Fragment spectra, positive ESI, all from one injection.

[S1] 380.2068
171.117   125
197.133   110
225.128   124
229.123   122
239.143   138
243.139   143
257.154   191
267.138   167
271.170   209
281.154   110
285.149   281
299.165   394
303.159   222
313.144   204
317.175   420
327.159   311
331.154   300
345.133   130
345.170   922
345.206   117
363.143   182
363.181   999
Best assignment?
C20H30NO6+; most likely C20H26O6 as [M+NH4]+. No structure assigned. Retention 7.5 min.
Peak assignments: m/z 363.181 C20H27O6+ (loss of NH3); m/z 345.170 C20H25O5+ (loss of H2O + NH3); m/z 331.154 C19H23O5+ (loss of CH7NO); m/z 327.159 C20H23O4+ (loss of 2 H2O + NH3); m/z 317.175 C19H25O4+ (loss of CH5NO2); m/z 313.144 C19H21O4+ (loss of CH9NO2); m/z 303.159 C18H23O4+ (loss of C2H7NO2); m/z 299.165 C19H23O3+ (loss of CH7NO3); m/z 285.149 C18H21O3+ (loss of C2H9NO3); m/z 281.154 C19H21O2+ (loss of CH9NO4); m/z 271.170 C18H23O2+; m/z 267.138 C18H19O2+; m/z 257.154 C17H21O2+; m/z 243.139 C16H19O2+; m/z 239.143 C17H19O+; m/z 229.123 C15H17O2+; m/z 197.133 C15H17+; m/z 171.117 C13H15+

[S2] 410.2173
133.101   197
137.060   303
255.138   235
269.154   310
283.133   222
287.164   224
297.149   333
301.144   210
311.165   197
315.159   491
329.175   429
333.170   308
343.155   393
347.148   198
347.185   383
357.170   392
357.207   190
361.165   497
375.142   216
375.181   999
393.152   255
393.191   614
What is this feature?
C21H32NO7+; most likely C21H28O7 as [M+NH4]+. No structure assigned. Retention 7.5 min.
Peak assignments: m/z 393.191 C21H29O7+ (loss of NH3); m/z 375.181 C21H27O6+ (loss of H2O + NH3); m/z 361.165 C20H25O6+ (loss of CH7NO); m/z 357.170 C21H25O5+ (loss of 2 H2O + NH3); m/z 347.185 C20H27O5+ (loss of CH5NO2); m/z 343.155 C20H23O5+ (loss of CH9NO2); m/z 333.170 C19H25O5+ (loss of C2H7NO2); m/z 329.175 C20H25O4+ (loss of CH7NO3); m/z 315.159 C19H23O4+ (loss of C2H9NO3); m/z 311.165 C20H23O3+ (loss of CH9NO4); m/z 301.144 C18H21O4+; m/z 297.149 C19H21O3+; m/z 287.164 C18H23O3+; m/z 283.133 C18H19O3+; m/z 269.154 C18H21O2+; m/z 137.060 C8H9O2+; m/z 133.101 C10H13+

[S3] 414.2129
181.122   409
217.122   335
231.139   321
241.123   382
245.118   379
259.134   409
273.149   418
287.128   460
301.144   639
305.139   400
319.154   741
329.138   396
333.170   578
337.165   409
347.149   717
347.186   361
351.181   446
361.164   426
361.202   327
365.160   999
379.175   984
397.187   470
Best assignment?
C20H32NO8+; most likely C20H28O8 as [M+NH4]+. No structure assigned. Retention 7.5 min.
Peak assignments: m/z 397.187 C20H29O8+ (loss of NH3); m/z 379.175 C20H27O7+ (loss of H2O + NH3); m/z 365.160 C19H25O7+ (loss of CH7NO); m/z 361.164 C20H25O6+ (loss of 2 H2O + NH3); m/z 351.181 C19H27O6+ (loss of CH5NO2); m/z 347.149 C19H23O6+ (loss of CH9NO2); m/z 337.165 C18H25O6+ (loss of C2H7NO2); m/z 333.170 C19H25O5+ (loss of CH7NO3); m/z 329.138 C19H21O5+ (loss of CH11NO3); m/z 319.154 C18H23O5+ (loss of C2H9NO3); m/z 305.139 C17H21O5+; m/z 301.144 C18H21O4+; m/z 287.128 C17H19O4+; m/z 273.149 C17H21O3+; m/z 231.139 C15H19O2+; m/z 217.122 C14H17O2+; m/z 181.122 C11H17O2+

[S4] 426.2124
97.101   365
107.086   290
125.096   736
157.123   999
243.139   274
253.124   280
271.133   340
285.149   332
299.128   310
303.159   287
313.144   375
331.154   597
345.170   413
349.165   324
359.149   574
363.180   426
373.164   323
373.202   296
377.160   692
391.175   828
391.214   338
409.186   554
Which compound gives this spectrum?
C21H32NO8+; most likely C21H28O8 as [M+NH4]+. No structure assigned. Retention 7.5 min.
Peak assignments: m/z 409.186 C21H29O8+ (loss of NH3); m/z 391.175 C21H27O7+ (loss of H2O + NH3); m/z 377.160 C20H25O7+ (loss of CH7NO); m/z 373.164 C21H25O6+ (loss of 2 H2O + NH3); m/z 363.180 C20H27O6+ (loss of CH5NO2); m/z 359.149 C20H23O6+ (loss of CH9NO2); m/z 349.165 C19H25O6+ (loss of C2H7NO2); m/z 345.170 C20H25O5+ (loss of CH7NO3); m/z 331.154 C19H23O5+ (loss of C2H9NO3); m/z 313.144 C19H21O4+; m/z 303.159 C18H23O4+; m/z 299.128 C18H19O4+; m/z 285.149 C18H21O3+; m/z 157.123 C9H17O2+; m/z 125.096 C8H13O+; m/z 107.086 C8H11+; m/z 97.101 C7H13+

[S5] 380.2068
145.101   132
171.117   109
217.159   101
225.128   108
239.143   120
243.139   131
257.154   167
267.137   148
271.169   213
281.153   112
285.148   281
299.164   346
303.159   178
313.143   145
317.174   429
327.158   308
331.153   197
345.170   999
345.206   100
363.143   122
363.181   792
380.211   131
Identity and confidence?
C20H30NO6+; most likely C20H26O6 as [M+NH4]+. No structure assigned. Retention 7.6 min.
Peak assignments: m/z 380.211 C20H30NO6+ precursor; m/z 363.181 C20H27O6+ (loss of NH3); m/z 345.170 C20H25O5+ (loss of H2O + NH3); m/z 317.174 C19H25O4+ (loss of CH5NO2); m/z 313.143 C19H21O4+ (loss of CH9NO2); m/z 303.159 C18H23O4+ (loss of C2H7NO2); m/z 299.164 C19H23O3+ (loss of CH7NO3); m/z 285.148 C18H21O3+ (loss of C2H9NO3); m/z 281.153 C19H21O2+ (loss of CH9NO4); m/z 271.169 C18H23O2+; m/z 267.137 C18H19O2+; m/z 257.154 C17H21O2+; m/z 243.139 C16H19O2+; m/z 239.143 C17H19O+; m/z 217.159 C15H21O+; m/z 171.117 C13H15+; m/z 145.101 C11H13+

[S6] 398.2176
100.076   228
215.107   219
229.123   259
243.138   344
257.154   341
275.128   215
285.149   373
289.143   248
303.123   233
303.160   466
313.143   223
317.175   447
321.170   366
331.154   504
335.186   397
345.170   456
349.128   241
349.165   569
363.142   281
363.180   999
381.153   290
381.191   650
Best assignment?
Ion formula C20H32NO7+; adduct and structure open. Retention 7.6 min.
Peak assignments: m/z 381.191 C20H29O7+ (loss of NH3); m/z 363.180 C20H27O6+ (loss of H2O + NH3); m/z 349.165 C19H25O6+ (loss of CH7NO); m/z 345.170 C20H25O5+ (loss of 2 H2O + NH3); m/z 335.186 C19H27O5+ (loss of CH5NO2); m/z 331.154 C19H23O5+ (loss of CH9NO2); m/z 321.170 C18H25O5+ (loss of C2H7NO2); m/z 317.175 C19H25O4+ (loss of CH7NO3); m/z 313.143 C19H21O4+ (loss of CH11NO3); m/z 303.160 C18H23O4+ (loss of C2H9NO3); m/z 303.123 C17H19O5+ (loss of C3H13NO2); m/z 289.143 C17H21O4+; m/z 285.149 C18H21O3+; m/z 257.154 C17H21O2+; m/z 215.107 C14H15O2+

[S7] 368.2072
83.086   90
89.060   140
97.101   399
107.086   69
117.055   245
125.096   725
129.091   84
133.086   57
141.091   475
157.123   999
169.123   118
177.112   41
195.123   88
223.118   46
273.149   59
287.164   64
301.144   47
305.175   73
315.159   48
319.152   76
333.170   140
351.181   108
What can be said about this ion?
C19H30NO6+; most likely C19H26O6 as [M+NH4]+. No structure assigned. Retention 7.6 min.
Peak assignments: m/z 351.181 C19H27O6+ (loss of NH3); m/z 333.170 C19H25O5+ (loss of H2O + NH3); m/z 315.159 C19H23O4+ (loss of 2 H2O + NH3); m/z 305.175 C18H25O4+ (loss of CH5NO2); m/z 301.144 C18H21O4+ (loss of CH9NO2); m/z 287.164 C18H23O3+ (loss of CH7NO3); m/z 273.149 C17H21O3+ (loss of C2H9NO3); m/z 223.118 C9H19O6+; m/z 195.123 C8H19O5+; m/z 177.112 C8H17O4+; m/z 169.123 C10H17O2+; m/z 157.123 C9H17O2+; m/z 141.091 C8H13O2+; m/z 133.086 C6H13O3+; m/z 129.091 C7H13O2+; m/z 125.096 C8H13O+; m/z 117.055 C5H9O3+; m/z 107.086 C8H11+; m/z 97.101 C7H13+; m/z 89.060 C4H9O2+; m/z 83.086 C6H11+

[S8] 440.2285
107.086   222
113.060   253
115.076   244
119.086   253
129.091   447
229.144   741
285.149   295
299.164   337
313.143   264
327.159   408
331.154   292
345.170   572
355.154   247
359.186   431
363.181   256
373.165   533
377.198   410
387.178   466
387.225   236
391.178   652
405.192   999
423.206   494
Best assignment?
Ion formula C22H34NO8+; adduct and structure open. Retention 7.6 min.
Peak assignments: m/z 405.192 C22H29O7+ (loss of H2O + NH3); m/z 387.225 C19H33NO7+•; m/z 373.165 C21H25O6+ (loss of CH9NO2); m/z 363.181 C20H27O6+ (loss of C2H7NO2); m/z 359.186 C21H27O5+ (loss of CH7NO3); m/z 355.154 C21H23O5+ (loss of CH11NO3); m/z 345.170 C20H25O5+ (loss of C2H9NO3); m/z 331.154 C19H23O5+; m/z 327.159 C20H23O4+; m/z 313.143 C19H21O4+; m/z 299.164 C19H23O3+; m/z 229.144 C12H21O4+; m/z 129.091 C7H13O2+; m/z 119.086 C9H11+; m/z 115.076 C6H11O2+; m/z 113.060 C6H9O2+; m/z 107.086 C8H11+

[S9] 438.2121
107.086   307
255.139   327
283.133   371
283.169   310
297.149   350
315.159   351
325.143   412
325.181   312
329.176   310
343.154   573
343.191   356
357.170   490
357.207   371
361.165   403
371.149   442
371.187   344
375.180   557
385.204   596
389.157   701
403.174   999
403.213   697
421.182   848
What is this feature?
C22H32NO8+; most likely C22H28O8 as [M+NH4]+. No structure assigned. Retention 7.6 min.
Peak assignments: m/z 403.174 C22H27O7+ (loss of H2O + NH3); m/z 375.180 C21H27O6+ (loss of CH5NO2); m/z 371.149 C21H23O6+ (loss of CH9NO2); m/z 361.165 C20H25O6+ (loss of C2H7NO2); m/z 357.170 C21H25O5+ (loss of CH7NO3); m/z 343.191 C21H27O4+ (loss of CH5NO4); m/z 343.154 C20H23O5+ (loss of C2H9NO3); m/z 329.176 C20H25O4+; m/z 325.181 C21H25O3+; m/z 325.143 C20H21O4+; m/z 315.159 C19H23O4+; m/z 297.149 C19H21O3+; m/z 283.169 C19H23O2+; m/z 255.139 C17H19O2+; m/z 107.086 C8H11+

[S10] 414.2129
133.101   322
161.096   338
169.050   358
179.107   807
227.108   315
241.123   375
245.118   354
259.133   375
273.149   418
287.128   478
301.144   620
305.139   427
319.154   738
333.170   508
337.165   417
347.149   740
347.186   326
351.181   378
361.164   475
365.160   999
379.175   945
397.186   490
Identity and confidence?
C20H32NO8+; most likely C20H28O8 as [M+NH4]+. No structure assigned. Retention 7.6 min.
Peak assignments: m/z 397.186 C20H29O8+ (loss of NH3); m/z 379.175 C20H27O7+ (loss of H2O + NH3); m/z 365.160 C19H25O7+ (loss of CH7NO); m/z 361.164 C20H25O6+ (loss of 2 H2O + NH3); m/z 351.181 C19H27O6+ (loss of CH5NO2); m/z 347.149 C19H23O6+ (loss of CH9NO2); m/z 337.165 C18H25O6+ (loss of C2H7NO2); m/z 333.170 C19H25O5+ (loss of CH7NO3); m/z 319.154 C18H23O5+ (loss of C2H9NO3); m/z 305.139 C17H21O5+; m/z 301.144 C18H21O4+; m/z 287.128 C17H19O4+; m/z 273.149 C17H21O3+; m/z 227.108 C15H15O2+; m/z 179.107 C11H15O2+; m/z 169.050 C8H9O4+; m/z 161.096 C11H13O+; m/z 133.101 C10H13+

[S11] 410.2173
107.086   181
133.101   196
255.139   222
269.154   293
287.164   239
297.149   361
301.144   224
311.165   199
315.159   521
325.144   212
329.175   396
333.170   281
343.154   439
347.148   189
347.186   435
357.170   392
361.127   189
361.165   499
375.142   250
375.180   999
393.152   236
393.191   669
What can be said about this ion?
C21H32NO7+; most likely C21H28O7 as [M+NH4]+. No structure assigned. Retention 7.6 min.
Peak assignments: m/z 393.191 C21H29O7+ (loss of NH3); m/z 375.180 C21H27O6+ (loss of H2O + NH3); m/z 361.165 C20H25O6+ (loss of CH7NO); m/z 357.170 C21H25O5+ (loss of 2 H2O + NH3); m/z 347.186 C20H27O5+ (loss of CH5NO2); m/z 343.154 C20H23O5+ (loss of CH9NO2); m/z 333.170 C19H25O5+ (loss of C2H7NO2); m/z 329.175 C20H25O4+ (loss of CH7NO3); m/z 325.144 C20H21O4+ (loss of CH11NO3); m/z 315.159 C19H23O4+ (loss of C2H9NO3); m/z 311.165 C20H23O3+ (loss of CH9NO4); m/z 301.144 C18H21O4+; m/z 297.149 C19H21O3+; m/z 287.164 C18H23O3+; m/z 269.154 C18H21O2+; m/z 133.101 C10H13+; m/z 107.086 C8H11+

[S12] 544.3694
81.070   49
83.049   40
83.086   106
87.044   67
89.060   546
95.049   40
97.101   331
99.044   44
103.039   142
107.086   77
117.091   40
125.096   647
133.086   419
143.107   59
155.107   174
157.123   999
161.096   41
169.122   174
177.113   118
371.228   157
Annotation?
C25H54NO11+; most likely C25H50O11 as [M+NH4]+. No structure assigned. Retention 7.6 min.
Peak assignments: m/z 371.228 C16H35O9+; m/z 177.113 C8H17O4+; m/z 169.122 C10H17O2+; m/z 161.096 C11H13O+; m/z 157.123 C9H17O2+; m/z 155.107 C9H15O2+; m/z 143.107 C8H15O2+; m/z 133.086 C6H13O3+; m/z 125.096 C8H13O+; m/z 117.091 C6H13O2+; m/z 107.086 C8H11+; m/z 103.039 C4H7O3+; m/z 99.044 C5H7O2+; m/z 97.101 C7H13+; m/z 95.049 C6H7O+; m/z 89.060 C4H9O2+; m/z 87.044 C4H7O2+; m/z 83.086 C6H11+; m/z 83.049 C5H7O+; m/z 81.070 C6H9+

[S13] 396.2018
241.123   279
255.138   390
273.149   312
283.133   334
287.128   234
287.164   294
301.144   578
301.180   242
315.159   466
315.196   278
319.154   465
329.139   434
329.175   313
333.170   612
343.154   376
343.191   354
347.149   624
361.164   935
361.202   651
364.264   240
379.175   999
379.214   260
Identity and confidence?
C20H30NO7+; most likely C20H26O7 as [M+NH4]+. No structure assigned. Retention 7.6 min.
Peak assignments: m/z 379.175 C20H27O7+ (loss of NH3); m/z 361.164 C20H25O6+ (loss of H2O + NH3); m/z 347.149 C19H23O6+ (loss of CH7NO); m/z 343.154 C20H23O5+ (loss of 2 H2O + NH3); m/z 333.170 C19H25O5+ (loss of CH5NO2); m/z 329.139 C19H21O5+ (loss of CH9NO2); m/z 319.154 C18H23O5+ (loss of C2H7NO2); m/z 315.159 C19H23O4+ (loss of CH7NO3); m/z 301.180 C19H25O3+ (loss of CH5NO4); m/z 301.144 C18H21O4+ (loss of C2H9NO3); m/z 287.164 C18H23O3+; m/z 287.128 C17H19O4+; m/z 283.133 C18H19O3+; m/z 273.149 C17H21O3+; m/z 255.138 C17H19O2+

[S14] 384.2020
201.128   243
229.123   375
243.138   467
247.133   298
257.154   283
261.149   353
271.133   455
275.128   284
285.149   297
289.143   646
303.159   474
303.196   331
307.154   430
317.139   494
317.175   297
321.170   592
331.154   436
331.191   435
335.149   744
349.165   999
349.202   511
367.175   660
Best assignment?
C19H30NO7+; most likely C19H26O7 as [M+NH4]+. No structure assigned. Retention 7.6 min.
Peak assignments: m/z 367.175 C19H27O7+ (loss of NH3); m/z 349.165 C19H25O6+ (loss of H2O + NH3); m/z 335.149 C18H23O6+ (loss of CH7NO); m/z 331.154 C19H23O5+ (loss of 2 H2O + NH3); m/z 321.170 C18H25O5+ (loss of CH5NO2); m/z 317.139 C18H21O5+ (loss of CH9NO2); m/z 307.154 C17H23O5+ (loss of C2H7NO2); m/z 303.159 C18H23O4+ (loss of CH7NO3); m/z 289.143 C17H21O4+ (loss of C2H9NO3); m/z 285.149 C18H21O3+ (loss of CH9NO4); m/z 275.128 C16H19O4+; m/z 271.133 C17H19O3+; m/z 261.149 C16H21O3+; m/z 257.154 C17H21O2+; m/z 247.133 C15H19O3+; m/z 243.138 C16H19O2+; m/z 201.128 C14H17O+

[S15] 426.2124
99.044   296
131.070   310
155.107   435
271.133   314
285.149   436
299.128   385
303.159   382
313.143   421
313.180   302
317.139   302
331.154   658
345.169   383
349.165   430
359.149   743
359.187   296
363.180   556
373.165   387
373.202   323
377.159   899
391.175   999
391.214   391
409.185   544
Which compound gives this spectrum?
C21H32NO8+; most likely C21H28O8 as [M+NH4]+. No structure assigned. Retention 7.6 min.
Peak assignments: m/z 391.175 C21H27O7+ (loss of H2O + NH3); m/z 377.159 C20H25O7+ (loss of CH7NO); m/z 373.165 C21H25O6+ (loss of 2 H2O + NH3); m/z 363.180 C20H27O6+ (loss of CH5NO2); m/z 359.149 C20H23O6+ (loss of CH9NO2); m/z 349.165 C19H25O6+ (loss of C2H7NO2); m/z 345.169 C20H25O5+ (loss of CH7NO3); m/z 331.154 C19H23O5+ (loss of C2H9NO3); m/z 317.139 C18H21O5+; m/z 313.180 C20H25O3+; m/z 313.143 C19H21O4+; m/z 303.159 C18H23O4+; m/z 299.128 C18H19O4+; m/z 285.149 C18H21O3+; m/z 155.107 C9H15O2+; m/z 131.070 C6H11O3+; m/z 99.044 C5H7O2+

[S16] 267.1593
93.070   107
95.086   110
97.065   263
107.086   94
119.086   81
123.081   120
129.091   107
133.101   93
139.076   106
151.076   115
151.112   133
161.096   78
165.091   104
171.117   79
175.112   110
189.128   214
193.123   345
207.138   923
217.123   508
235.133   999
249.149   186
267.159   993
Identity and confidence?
Ion formula C15H23O4+; adduct and structure open. Retention 7.6 min.
Peak assignments: m/z 267.159 C15H23O4+ precursor; m/z 249.149 C15H21O3+ (loss of H2O); m/z 235.133 C14H19O3+ (loss of CH4O); m/z 217.123 C14H17O2+ (loss of CH6O2); m/z 207.138 C13H19O2+ (loss of C2H4O2); m/z 193.123 C12H17O2+ (loss of C3H6O2); m/z 189.128 C13H17O+ (loss of C2H6O3); m/z 175.112 C12H15O+ (loss of C3H8O3); m/z 171.117 C13H15+ (loss of C2H8O4); m/z 165.091 C10H13O2+; m/z 161.096 C11H13O+; m/z 151.112 C10H15O+; m/z 151.076 C9H11O2+; m/z 139.076 C8H11O2+; m/z 133.101 C10H13+; m/z 129.091 C7H13O2+; m/z 123.081 C8H11O+; m/z 119.086 C9H11+; m/z 107.086 C8H11+; m/z 97.065 C6H9O+; m/z 95.086 C7H11+; m/z 93.070 C7H9+

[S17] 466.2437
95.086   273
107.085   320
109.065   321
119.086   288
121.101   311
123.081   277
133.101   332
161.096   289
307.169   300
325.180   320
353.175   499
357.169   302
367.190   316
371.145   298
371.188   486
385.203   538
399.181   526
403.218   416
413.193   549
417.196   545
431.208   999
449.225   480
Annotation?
C24H36NO8+; most likely C24H32O8 as [M+NH4]+. No structure assigned. Retention 7.6 min.
Peak assignments: m/z 431.208 C24H31O7+ (loss of H2O + NH3); m/z 399.181 C23H27O6+ (loss of CH9NO2); m/z 367.190 C23H27O4+ (loss of CH9NO4); m/z 357.169 C21H25O5+; m/z 353.175 C22H25O4+; m/z 325.180 C21H25O3+; m/z 307.169 C21H23O2+; m/z 161.096 C11H13O+; m/z 133.101 C10H13+; m/z 123.081 C8H11O+; m/z 121.101 C9H13+; m/z 119.086 C9H11+; m/z 109.065 C7H9O+; m/z 107.085 C8H11+; m/z 95.086 C7H11+

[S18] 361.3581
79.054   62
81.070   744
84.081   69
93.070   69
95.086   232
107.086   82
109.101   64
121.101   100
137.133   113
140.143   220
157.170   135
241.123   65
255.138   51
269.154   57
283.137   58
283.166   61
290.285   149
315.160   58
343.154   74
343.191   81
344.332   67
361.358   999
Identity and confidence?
C24H45N2+; most likely C24H44N2 as [M+H]+. No structure assigned. Retention 7.7 min.
Peak assignments: m/z 361.358 C24H45N2+ precursor; m/z 344.332 C24H42N+ (loss of NH3); m/z 290.285 C20H36N+ (loss of C4H9N); m/z 157.170 C9H21N2+; m/z 140.143 C9H18N+; m/z 137.133 C10H17+; m/z 121.101 C9H13+; m/z 109.101 C8H13+; m/z 107.086 C8H11+; m/z 95.086 C7H11+; m/z 93.070 C7H9+; m/z 84.081 C5H10N+; m/z 81.070 C6H9+; m/z 79.054 C6H7+

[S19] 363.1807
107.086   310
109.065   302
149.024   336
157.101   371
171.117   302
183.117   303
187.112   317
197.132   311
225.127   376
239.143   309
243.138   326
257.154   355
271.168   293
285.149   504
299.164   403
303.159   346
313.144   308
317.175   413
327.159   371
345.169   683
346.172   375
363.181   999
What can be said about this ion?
Ion formula C20H27O6+; adduct and structure open. Retention 7.7 min.
Peak assignments: m/z 363.181 C20H27O6+ precursor; m/z 345.169 C20H25O5+ (loss of H2O); m/z 327.159 C20H23O4+ (loss of 2 H2O); m/z 317.175 C19H25O4+ (loss of CH2O2); m/z 313.144 C19H21O4+ (loss of CH6O2); m/z 303.159 C18H23O4+ (loss of C2H4O2); m/z 299.164 C19H23O3+ (loss of CH2O2 + H2O); m/z 285.149 C18H21O3+ (loss of C2H6O3); m/z 257.154 C17H21O2+; m/z 243.138 C16H19O2+; m/z 239.143 C17H19O+; m/z 225.127 C16H17O+; m/z 197.132 C15H17+; m/z 187.112 C13H15O+; m/z 183.117 C14H15+; m/z 171.117 C13H15+; m/z 157.101 C12H13+; m/z 149.024 C8H5O3+; m/z 109.065 C7H9O+; m/z 107.086 C8H11+

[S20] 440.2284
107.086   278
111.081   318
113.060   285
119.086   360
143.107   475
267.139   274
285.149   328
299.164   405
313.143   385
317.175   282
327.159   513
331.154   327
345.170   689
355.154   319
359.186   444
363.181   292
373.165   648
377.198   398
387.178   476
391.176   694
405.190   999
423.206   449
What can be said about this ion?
Ion formula C22H34NO8+; adduct and structure open. Retention 7.7 min.
Peak assignments: m/z 405.190 C22H29O7+ (loss of H2O + NH3); m/z 391.176 C21H27O7+ (loss of CH7NO); m/z 373.165 C21H25O6+ (loss of CH9NO2); m/z 363.181 C20H27O6+ (loss of C2H7NO2); m/z 359.186 C21H27O5+ (loss of CH7NO3); m/z 355.154 C21H23O5+ (loss of CH11NO3); m/z 345.170 C20H25O5+ (loss of C2H9NO3); m/z 331.154 C19H23O5+; m/z 327.159 C20H23O4+; m/z 317.175 C19H25O4+; m/z 313.143 C19H21O4+; m/z 299.164 C19H23O3+; m/z 143.107 C8H15O2+; m/z 119.086 C9H11+; m/z 113.060 C6H9O2+; m/z 111.081 C7H11O+; m/z 107.086 C8H11+

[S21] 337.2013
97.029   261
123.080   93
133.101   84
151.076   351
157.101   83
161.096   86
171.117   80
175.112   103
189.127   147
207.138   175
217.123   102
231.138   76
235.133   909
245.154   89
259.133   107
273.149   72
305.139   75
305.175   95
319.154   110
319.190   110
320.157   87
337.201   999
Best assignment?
Ion formula C19H29O5+; adduct and structure open. Retention 7.7 min.
Peak assignments: m/z 337.201 C19H29O5+ precursor; m/z 319.190 C19H27O4+ (loss of H2O); m/z 305.175 C18H25O4+ (loss of CH4O); m/z 273.149 C17H21O3+ (loss of C2H8O2); m/z 259.133 C16H19O3+ (loss of C3H10O2); m/z 245.154 C16H21O2+ (loss of C3H8O3); m/z 235.133 C14H19O3+; m/z 231.138 C15H19O2+; m/z 217.123 C14H17O2+; m/z 207.138 C13H19O2+; m/z 189.127 C13H17O+; m/z 175.112 C12H15O+; m/z 171.117 C13H15+; m/z 161.096 C11H13O+; m/z 157.101 C12H13+; m/z 151.076 C9H11O2+; m/z 133.101 C10H13+; m/z 123.080 C8H11O+; m/z 97.029 C5H5O2+

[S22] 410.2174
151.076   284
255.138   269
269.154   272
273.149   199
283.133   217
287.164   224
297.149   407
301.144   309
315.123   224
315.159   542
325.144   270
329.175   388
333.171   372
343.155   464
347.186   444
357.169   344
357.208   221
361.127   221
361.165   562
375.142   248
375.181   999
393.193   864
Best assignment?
C21H32NO7+; most likely C21H28O7 as [M+NH4]+. No structure assigned. Retention 7.7 min.
Peak assignments: m/z 375.181 C21H27O6+ (loss of H2O + NH3); m/z 361.165 C20H25O6+ (loss of CH7NO); m/z 357.169 C21H25O5+ (loss of 2 H2O + NH3); m/z 347.186 C20H27O5+ (loss of CH5NO2); m/z 343.155 C20H23O5+ (loss of CH9NO2); m/z 333.171 C19H25O5+ (loss of C2H7NO2); m/z 329.175 C20H25O4+ (loss of CH7NO3); m/z 325.144 C20H21O4+ (loss of CH11NO3); m/z 315.159 C19H23O4+ (loss of C2H9NO3); m/z 315.123 C18H19O5+ (loss of C3H13NO2); m/z 301.144 C18H21O4+; m/z 297.149 C19H21O3+; m/z 287.164 C18H23O3+; m/z 283.133 C18H19O3+; m/z 273.149 C17H21O3+; m/z 269.154 C18H21O2+; m/z 151.076 C9H11O2+

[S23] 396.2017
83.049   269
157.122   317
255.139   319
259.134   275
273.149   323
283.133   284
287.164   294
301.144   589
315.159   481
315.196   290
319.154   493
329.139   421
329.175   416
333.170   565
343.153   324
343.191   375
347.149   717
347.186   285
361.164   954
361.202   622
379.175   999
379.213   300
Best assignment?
C20H30NO7+; most likely C20H26O7 as [M+NH4]+. No structure assigned. Retention 7.7 min.
Peak assignments: m/z 379.175 C20H27O7+ (loss of NH3); m/z 361.164 C20H25O6+ (loss of H2O + NH3); m/z 347.149 C19H23O6+ (loss of CH7NO); m/z 333.170 C19H25O5+ (loss of CH5NO2); m/z 329.139 C19H21O5+ (loss of CH9NO2); m/z 319.154 C18H23O5+ (loss of C2H7NO2); m/z 315.159 C19H23O4+ (loss of CH7NO3); m/z 301.144 C18H21O4+ (loss of C2H9NO3); m/z 287.164 C18H23O3+; m/z 283.133 C18H19O3+; m/z 273.149 C17H21O3+; m/z 259.134 C16H19O3+; m/z 255.139 C17H19O2+; m/z 157.122 C9H17O2+; m/z 83.049 C5H7O+

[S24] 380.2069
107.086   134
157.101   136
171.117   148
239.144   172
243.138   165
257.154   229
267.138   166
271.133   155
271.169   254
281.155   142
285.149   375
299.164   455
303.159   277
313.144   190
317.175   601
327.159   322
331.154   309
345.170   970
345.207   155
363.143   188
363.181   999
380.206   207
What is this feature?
C20H30NO6+; most likely C20H26O6 as [M+NH4]+. No structure assigned. Retention 7.7 min.
Peak assignments: m/z 380.206 C20H30NO6+ precursor; m/z 363.181 C20H27O6+ (loss of NH3); m/z 345.170 C20H25O5+ (loss of H2O + NH3); m/z 331.154 C19H23O5+ (loss of CH7NO); m/z 327.159 C20H23O4+ (loss of 2 H2O + NH3); m/z 317.175 C19H25O4+ (loss of CH5NO2); m/z 313.144 C19H21O4+ (loss of CH9NO2); m/z 303.159 C18H23O4+ (loss of C2H7NO2); m/z 299.164 C19H23O3+ (loss of CH7NO3); m/z 285.149 C18H21O3+ (loss of C2H9NO3); m/z 271.169 C18H23O2+; m/z 271.133 C17H19O3+; m/z 267.138 C18H19O2+; m/z 257.154 C17H21O2+; m/z 243.138 C16H19O2+; m/z 239.144 C17H19O+; m/z 171.117 C13H15+; m/z 157.101 C12H13+; m/z 107.086 C8H11+

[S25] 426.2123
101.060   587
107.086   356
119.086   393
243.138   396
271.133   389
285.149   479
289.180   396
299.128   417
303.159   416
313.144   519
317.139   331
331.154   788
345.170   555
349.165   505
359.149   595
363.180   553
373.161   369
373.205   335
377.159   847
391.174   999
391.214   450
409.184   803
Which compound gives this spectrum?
C21H32NO8+; most likely C21H28O8 as [M+NH4]+. No structure assigned. Retention 7.7 min.
Peak assignments: m/z 391.174 C21H27O7+ (loss of H2O + NH3); m/z 377.159 C20H25O7+ (loss of CH7NO); m/z 363.180 C20H27O6+ (loss of CH5NO2); m/z 359.149 C20H23O6+ (loss of CH9NO2); m/z 349.165 C19H25O6+ (loss of C2H7NO2); m/z 345.170 C20H25O5+ (loss of CH7NO3); m/z 331.154 C19H23O5+ (loss of C2H9NO3); m/z 317.139 C18H21O5+; m/z 313.144 C19H21O4+; m/z 303.159 C18H23O4+; m/z 299.128 C18H19O4+; m/z 289.180 C18H25O3+; m/z 285.149 C18H21O3+; m/z 243.138 C16H19O2+; m/z 119.086 C9H11+; m/z 107.086 C8H11+; m/z 101.060 C5H9O2+

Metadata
Source given for the study: Ocean Environmental Samples
Mass spectrometer: Q Exactive
Study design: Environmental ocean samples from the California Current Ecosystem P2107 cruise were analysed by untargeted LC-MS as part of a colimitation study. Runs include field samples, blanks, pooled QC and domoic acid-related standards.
Method: Q Exactive
Study: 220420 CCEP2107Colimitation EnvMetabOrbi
